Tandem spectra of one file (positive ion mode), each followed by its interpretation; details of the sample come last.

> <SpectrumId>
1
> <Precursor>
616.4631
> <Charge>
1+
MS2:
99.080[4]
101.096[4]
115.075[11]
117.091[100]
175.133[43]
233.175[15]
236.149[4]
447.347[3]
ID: [M+NH4]+ of C30H62O11: PPG (10), CC(O)COC(C)COC(C)COC(C)COC(C)COC(C)COC(C)COC(C)COC(C)COC(C)CO, or an isomer much like it. Likely class: Organooxygen compounds. Retention 9.0 min.
Possible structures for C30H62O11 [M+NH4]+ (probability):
  PPG (10), CC(O)COC(C)COC(C)COC(C)COC(C)COC(C)COC(C)COC(C)COC(C)COC(C)CO 48%
  CC(O)COC(C)COC(C)COC(C)COC(C)COCC(C)OCC(C)OCC(C)OCC(C)OCC(C)O 10%
  not listed 42%

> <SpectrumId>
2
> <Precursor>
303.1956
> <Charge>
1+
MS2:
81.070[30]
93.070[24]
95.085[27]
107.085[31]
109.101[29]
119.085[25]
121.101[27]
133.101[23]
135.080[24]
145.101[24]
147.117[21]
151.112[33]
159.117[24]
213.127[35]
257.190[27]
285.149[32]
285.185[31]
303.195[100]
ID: Composition C19H27O3+; not identified further. Retention 9.2 min.

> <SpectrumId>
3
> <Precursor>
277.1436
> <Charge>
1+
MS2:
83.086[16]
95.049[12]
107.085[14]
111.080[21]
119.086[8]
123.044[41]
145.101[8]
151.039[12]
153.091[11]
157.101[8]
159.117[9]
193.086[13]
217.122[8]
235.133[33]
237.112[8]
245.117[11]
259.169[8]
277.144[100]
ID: Composition C16H21O4+; not identified further. Retention 8.8 min.

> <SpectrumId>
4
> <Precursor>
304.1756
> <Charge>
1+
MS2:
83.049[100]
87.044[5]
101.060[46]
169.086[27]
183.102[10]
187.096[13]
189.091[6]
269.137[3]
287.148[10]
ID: Composition C14H26NO6+; not identified further. Retention 9.0 min.

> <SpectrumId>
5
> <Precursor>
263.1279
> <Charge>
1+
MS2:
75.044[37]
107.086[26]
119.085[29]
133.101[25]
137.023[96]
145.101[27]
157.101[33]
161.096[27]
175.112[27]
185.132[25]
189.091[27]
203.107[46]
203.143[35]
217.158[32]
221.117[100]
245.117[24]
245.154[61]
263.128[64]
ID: Composition C15H19O4+; not identified further. Retention 9.0 min.

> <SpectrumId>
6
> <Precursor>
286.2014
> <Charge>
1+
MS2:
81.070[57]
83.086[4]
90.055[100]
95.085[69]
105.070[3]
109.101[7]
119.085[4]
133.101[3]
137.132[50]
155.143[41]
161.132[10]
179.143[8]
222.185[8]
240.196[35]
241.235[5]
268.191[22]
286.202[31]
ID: Composition C15H28NO4+; not identified further. Likely class: Carboxylic acids and derivatives. Retention 8.7 min.

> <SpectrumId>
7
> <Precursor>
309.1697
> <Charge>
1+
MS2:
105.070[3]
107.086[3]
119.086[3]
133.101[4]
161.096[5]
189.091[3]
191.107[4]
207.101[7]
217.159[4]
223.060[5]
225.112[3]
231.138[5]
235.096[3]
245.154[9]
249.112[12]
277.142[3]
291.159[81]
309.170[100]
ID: C17H25O5+; most likely C17H24O5 as [M+H]+. No structure assigned. Retention 9.2 min.

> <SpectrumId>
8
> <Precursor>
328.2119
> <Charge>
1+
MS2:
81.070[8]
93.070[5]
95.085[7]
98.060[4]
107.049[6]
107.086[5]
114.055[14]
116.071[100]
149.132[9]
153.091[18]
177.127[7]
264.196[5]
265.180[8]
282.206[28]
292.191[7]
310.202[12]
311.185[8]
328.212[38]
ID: Composition C17H30NO5+; not identified further. Likely class: Carboxylic acids and derivatives. Retention 8.7 min.

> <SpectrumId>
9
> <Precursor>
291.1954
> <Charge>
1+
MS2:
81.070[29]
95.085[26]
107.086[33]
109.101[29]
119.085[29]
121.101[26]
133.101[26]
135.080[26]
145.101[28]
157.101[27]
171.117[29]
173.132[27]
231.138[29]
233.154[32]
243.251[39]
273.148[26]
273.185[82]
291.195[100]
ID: Composition C18H27O3+; not identified further. Retention 8.9 min.

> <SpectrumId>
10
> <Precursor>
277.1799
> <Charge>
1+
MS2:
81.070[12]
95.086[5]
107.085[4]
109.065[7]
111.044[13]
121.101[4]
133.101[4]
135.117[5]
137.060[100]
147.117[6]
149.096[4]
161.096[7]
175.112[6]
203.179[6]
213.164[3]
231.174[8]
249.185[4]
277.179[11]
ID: Composition C17H25O3+; not identified further. Retention 8.9 min.

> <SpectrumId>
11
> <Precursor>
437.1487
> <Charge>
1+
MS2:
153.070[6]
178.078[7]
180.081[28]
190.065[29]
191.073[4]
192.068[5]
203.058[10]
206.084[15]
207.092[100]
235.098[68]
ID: Putatively Losartan carboxylic acid (C22H21ClN6O2, [M+H]+): O=C(O)c1c(Cl)nc(CCCC)n1Cc1ccc(-c2ccccc2-c2nn[nH]n2)cc1. Compound class: Benzenoids > Benzene and substituted derivatives. Retention 8.7 min.

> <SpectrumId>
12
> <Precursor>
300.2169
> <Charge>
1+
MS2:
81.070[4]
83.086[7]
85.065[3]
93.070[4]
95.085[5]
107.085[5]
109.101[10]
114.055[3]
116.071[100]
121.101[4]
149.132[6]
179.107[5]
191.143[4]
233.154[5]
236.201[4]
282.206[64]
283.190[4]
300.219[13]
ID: C16H30NO4+; most likely C16H29NO4 as [M+H]+. No structure assigned. Likely class: Carboxylic acids and derivatives. Retention 8.9 min.
Possible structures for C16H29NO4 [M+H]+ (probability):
  3-hydroxyundecanoyl proline, CCCCCCCCC(O)CC(=O)N1CCCC1C(=O)O (in silico) 9%
  not listed 91%

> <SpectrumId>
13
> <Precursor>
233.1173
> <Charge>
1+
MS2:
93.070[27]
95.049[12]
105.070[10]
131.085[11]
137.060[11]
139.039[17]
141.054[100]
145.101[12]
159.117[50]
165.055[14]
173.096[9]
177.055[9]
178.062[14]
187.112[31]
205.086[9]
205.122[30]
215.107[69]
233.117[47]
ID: Composition C14H17O3+; not identified further. Retention 9.1 min.

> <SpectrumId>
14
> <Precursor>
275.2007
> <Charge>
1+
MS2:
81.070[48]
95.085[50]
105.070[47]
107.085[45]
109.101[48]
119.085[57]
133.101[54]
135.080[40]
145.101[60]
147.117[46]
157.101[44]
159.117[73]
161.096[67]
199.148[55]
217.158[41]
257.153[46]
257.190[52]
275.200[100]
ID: Composition C18H27O2+; not identified further. Retention 9.1 min.

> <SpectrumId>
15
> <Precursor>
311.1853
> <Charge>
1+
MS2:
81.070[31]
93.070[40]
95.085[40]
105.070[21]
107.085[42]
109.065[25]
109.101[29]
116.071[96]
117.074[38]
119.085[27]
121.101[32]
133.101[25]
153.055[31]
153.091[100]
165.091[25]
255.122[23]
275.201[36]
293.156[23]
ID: Composition C17H27O5+; not identified further. Retention 8.7 min.

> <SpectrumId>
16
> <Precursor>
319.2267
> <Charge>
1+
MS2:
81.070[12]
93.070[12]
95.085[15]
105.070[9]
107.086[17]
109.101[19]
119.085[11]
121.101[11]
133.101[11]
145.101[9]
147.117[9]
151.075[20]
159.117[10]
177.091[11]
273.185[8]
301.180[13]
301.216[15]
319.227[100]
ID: Composition C20H31O3+; not identified further. Retention 9.1 min.

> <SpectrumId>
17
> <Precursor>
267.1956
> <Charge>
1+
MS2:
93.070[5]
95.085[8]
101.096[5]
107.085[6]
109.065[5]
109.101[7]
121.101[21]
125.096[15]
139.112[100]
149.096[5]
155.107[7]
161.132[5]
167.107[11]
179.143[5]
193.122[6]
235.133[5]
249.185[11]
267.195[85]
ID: Composition C16H27O3+; not identified further. Retention 8.8 min.

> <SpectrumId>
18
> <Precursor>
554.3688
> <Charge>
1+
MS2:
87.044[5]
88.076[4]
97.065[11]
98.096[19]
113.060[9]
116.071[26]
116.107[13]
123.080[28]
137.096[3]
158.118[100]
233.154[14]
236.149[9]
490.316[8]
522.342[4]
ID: C30H52NO8+; most likely C30H51NO8 as [M+H]+. No structure assigned. Likely class: Organooxygen compounds. Retention 8.9 min.
Possible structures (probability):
  CCC1OC(=O)C(C)=CC(C)C(OC2OC(C)CC(N(C)C)C2O)C(C)(OC)CC(C)C(=O)C(C)=CC1(C)O as [M+H]+ 25%
  CCC1OC(=O)C(C)C(O)C(C)C(OC2OC(C)CC(N(C)C)C2O)C(C)(OC)CC(C)C(=O)C(C)=CC1(C)O as [M+H-H2O]+ 6%
  CCC1OC(=O)C(C)C(O)C(C)C(OC2OC(C)CC(N(C)C)C2O)C(C)(OC)CC(C)=C2OC1(C)C=C2C as [M+H]+ 6%
  CCC1OC(=O)C(C)C(=O)C(C)C(OC2OC(C)CC(N(C)C)C2O)C(C)(OC)CC(C)C(=O)C(C)=CC1C as [M+H]+ (in silico) 3%
  not listed 60%

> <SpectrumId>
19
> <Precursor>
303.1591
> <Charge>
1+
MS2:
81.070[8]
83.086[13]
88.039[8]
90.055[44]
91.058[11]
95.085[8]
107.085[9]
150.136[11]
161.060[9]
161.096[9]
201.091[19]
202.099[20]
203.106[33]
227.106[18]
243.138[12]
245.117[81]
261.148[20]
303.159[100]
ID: Composition C18H23O4+; not identified further. Retention 8.8 min.

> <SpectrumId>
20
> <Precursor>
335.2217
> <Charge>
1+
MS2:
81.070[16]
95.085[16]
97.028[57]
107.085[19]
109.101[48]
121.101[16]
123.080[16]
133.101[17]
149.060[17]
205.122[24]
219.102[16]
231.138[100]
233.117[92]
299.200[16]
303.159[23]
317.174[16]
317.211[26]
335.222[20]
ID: Composition C20H31O4+; not identified further. Retention 8.7 min.

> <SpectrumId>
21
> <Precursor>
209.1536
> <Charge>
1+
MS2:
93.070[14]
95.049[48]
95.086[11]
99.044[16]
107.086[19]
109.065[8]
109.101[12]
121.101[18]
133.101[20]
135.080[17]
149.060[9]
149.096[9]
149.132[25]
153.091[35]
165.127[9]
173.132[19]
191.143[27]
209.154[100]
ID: Composition C13H21O2+; not identified further. Retention 8.8 min.

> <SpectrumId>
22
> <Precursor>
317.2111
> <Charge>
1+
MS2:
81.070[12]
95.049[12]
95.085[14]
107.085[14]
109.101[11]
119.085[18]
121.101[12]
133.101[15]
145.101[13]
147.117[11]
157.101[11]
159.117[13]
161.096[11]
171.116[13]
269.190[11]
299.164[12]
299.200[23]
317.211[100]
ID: Composition C20H29O3+; not identified further. Retention 8.8 min.

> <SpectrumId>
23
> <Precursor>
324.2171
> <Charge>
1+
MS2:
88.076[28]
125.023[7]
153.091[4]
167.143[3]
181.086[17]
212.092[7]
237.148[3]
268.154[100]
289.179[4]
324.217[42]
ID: Composition C18H30NO4+; not identified further. Retention 9.0 min.

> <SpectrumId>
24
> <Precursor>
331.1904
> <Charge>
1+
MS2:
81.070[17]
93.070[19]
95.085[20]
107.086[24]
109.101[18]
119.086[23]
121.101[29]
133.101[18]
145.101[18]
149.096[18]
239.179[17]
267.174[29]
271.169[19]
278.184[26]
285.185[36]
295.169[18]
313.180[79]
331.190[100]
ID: Composition C20H27O4+; not identified further. Retention 8.9 min.

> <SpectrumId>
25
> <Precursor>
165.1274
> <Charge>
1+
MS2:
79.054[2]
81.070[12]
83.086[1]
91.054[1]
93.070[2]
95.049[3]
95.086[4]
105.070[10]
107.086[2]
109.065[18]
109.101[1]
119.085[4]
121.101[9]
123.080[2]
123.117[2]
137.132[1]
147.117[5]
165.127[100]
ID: Composition C11H17O+; not identified further. Retention 8.8 min.

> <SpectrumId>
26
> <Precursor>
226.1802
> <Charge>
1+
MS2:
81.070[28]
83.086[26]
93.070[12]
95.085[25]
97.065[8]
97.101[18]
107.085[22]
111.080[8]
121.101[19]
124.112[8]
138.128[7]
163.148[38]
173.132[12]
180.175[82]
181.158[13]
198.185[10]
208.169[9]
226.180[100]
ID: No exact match. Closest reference: Brassylic acid, O=C(O)CCCCCCCCCCCC(=O)O ([M+H-H2O]+ 227.1642), shifted by -0.9840 (+HN -O). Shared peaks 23, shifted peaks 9. Ion formula C13H24NO2+. Probably O replaced by NH (such as acid to amide); the site is not known. The link is tentative. Retention 9.1 min.

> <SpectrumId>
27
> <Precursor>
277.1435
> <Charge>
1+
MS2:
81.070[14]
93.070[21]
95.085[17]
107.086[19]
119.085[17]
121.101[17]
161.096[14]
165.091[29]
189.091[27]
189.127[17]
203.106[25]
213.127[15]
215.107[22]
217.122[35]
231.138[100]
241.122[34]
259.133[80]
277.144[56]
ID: C16H21O4+; most likely C16H20O4 as [M+H]+. No structure assigned. Retention 9.1 min.
Possible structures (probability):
  CC1=C(C)C(=O)C(CCC2(C)CCC(=O)O2)=C(C)C1=O as [M+H]+ 21%
  CC(=CCC1=C(C)C(=O)C(C)=C(C)C1=O)CCC(=O)O as [M+H]+ 16%
  Tocopheronic acid, CC1=C(C)C(=O)C(CCC(C)(O)CCC(=O)O)=C(C)C1=O as [M+H-H2O]+ 7%
  not listed 56%

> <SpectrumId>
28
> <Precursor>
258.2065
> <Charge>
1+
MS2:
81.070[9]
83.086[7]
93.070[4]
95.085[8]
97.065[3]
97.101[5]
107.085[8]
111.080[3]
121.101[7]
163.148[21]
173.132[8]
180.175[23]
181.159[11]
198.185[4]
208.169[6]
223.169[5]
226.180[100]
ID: Composition C14H28NO3+; not identified further. Likely class: Fatty Acyls. Retention 9.2 min.

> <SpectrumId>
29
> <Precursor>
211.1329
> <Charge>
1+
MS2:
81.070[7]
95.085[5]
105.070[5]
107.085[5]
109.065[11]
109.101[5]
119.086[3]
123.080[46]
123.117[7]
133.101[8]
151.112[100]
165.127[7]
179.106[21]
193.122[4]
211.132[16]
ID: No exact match. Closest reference: Methyl jasmonate, CCC=CCC1C(=O)CCC1CC(=O)OC ([M+H]+ 225.1485), shifted by -14.0157 (-CH2). (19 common, 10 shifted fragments) So [M+H]+ of C12H18O3. The formula is firmer than the structure. Retention 8.8 min.

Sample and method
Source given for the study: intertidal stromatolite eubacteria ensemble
Instrument: Q Exactive
Study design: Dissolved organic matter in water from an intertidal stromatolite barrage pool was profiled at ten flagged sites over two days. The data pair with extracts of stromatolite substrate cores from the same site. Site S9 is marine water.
Site: S2
Method: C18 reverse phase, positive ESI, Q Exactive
Material: pool water (dissolved organic matter)
Setting: stromatolite barrage pool
Project: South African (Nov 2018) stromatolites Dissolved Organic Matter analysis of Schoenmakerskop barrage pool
